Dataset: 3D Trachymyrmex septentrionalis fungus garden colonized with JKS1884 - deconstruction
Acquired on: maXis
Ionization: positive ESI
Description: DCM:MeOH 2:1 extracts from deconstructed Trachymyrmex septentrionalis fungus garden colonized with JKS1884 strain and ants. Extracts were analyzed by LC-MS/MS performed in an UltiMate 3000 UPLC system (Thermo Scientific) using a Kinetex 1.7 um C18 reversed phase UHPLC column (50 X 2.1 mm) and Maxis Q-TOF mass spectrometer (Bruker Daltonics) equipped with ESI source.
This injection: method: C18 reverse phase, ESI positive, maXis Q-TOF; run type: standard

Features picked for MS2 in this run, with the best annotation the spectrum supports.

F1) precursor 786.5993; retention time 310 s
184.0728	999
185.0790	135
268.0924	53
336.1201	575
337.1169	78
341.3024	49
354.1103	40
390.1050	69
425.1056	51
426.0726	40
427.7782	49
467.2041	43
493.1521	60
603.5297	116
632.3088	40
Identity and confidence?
PC 36:2, C44H84NO8P, [M+H]+; phosphatidylcholine by its class-specific fragments.
Fragment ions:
  336.1201: C13H23NO7P+
  184.0728: C5H15NO4P+

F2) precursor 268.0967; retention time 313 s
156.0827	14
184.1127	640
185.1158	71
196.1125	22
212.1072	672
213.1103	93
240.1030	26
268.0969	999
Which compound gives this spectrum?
The ion is C16H14NO3+. Likely class: Coumarins and derivatives. Estimated probability 0.99.
Fragment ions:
  268.0969: precursor
  212.1072: C14H14NO+ (loss of C2O2)
  184.1127: C13H14N+ (loss of C3O3)

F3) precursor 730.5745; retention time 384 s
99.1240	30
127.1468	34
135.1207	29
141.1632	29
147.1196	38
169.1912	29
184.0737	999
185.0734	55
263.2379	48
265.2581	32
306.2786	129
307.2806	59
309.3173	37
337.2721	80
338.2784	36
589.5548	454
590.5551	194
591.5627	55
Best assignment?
The ion is C41H81NO7P+. Likely class: Glycerophospholipids. Estimated probability 0.99.
Fragment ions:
  589.5548: C39H73O3+ (loss of C2H8NO4P)
  306.2786: C20H36NO+
  263.2379: C18H31O+
  184.0737: C5H15NO4P+

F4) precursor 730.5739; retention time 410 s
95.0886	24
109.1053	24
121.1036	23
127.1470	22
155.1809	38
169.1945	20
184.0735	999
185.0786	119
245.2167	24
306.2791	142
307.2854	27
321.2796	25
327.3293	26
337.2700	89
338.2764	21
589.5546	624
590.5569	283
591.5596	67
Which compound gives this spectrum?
The ion is C41H81NO7P+. Likely class: Glycerophospholipids. Estimated probability 0.99.
Fragment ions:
  589.5546: C39H73O3+ (loss of C2H8NO4P)
  306.2791: C20H36NO+
  184.0735: C5H15NO4P+

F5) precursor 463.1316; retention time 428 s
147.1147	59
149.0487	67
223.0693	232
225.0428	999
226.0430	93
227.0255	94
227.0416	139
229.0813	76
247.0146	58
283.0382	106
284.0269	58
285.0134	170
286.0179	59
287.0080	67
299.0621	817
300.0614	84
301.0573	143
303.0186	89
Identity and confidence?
The ion is C23H22F3N2O3S+. Estimated probability 0.92.
Fragment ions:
  303.0186: C15H6F3N2S+ (loss of C8H16O3)
  299.0621: C16H9F2N2O2+ (loss of C7H13FOS)
  227.0416: C13H5F2N2+

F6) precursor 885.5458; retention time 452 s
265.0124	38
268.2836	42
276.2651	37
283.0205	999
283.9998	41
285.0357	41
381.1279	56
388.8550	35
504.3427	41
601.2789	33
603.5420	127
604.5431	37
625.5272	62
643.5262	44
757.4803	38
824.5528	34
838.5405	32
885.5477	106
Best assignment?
Likely formula C45H83O13P ([M+Na]+, ion C45H83NaO13P+). Likely class: Glycerophospholipids. Estimated probability 0.92.
Fragment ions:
  885.5477: precursor
  643.5262: C39H72NaO5+
  625.5272: C36H75NaO4P+
  285.0357: C6H15NaO9P+

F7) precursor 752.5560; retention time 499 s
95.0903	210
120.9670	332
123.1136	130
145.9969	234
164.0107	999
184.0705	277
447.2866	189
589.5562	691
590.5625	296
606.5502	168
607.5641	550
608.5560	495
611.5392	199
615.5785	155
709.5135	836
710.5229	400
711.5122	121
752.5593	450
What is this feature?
The ion is C41H80NNaO7P+. Likely class: Glycerophospholipids. Estimated probability 0.95.
Fragment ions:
  752.5593: precursor
  709.5135: C39H75NaO7P+ (loss of C2H5N)
  611.5392: C39H72NaO3+ (loss of C2H8NO4P)
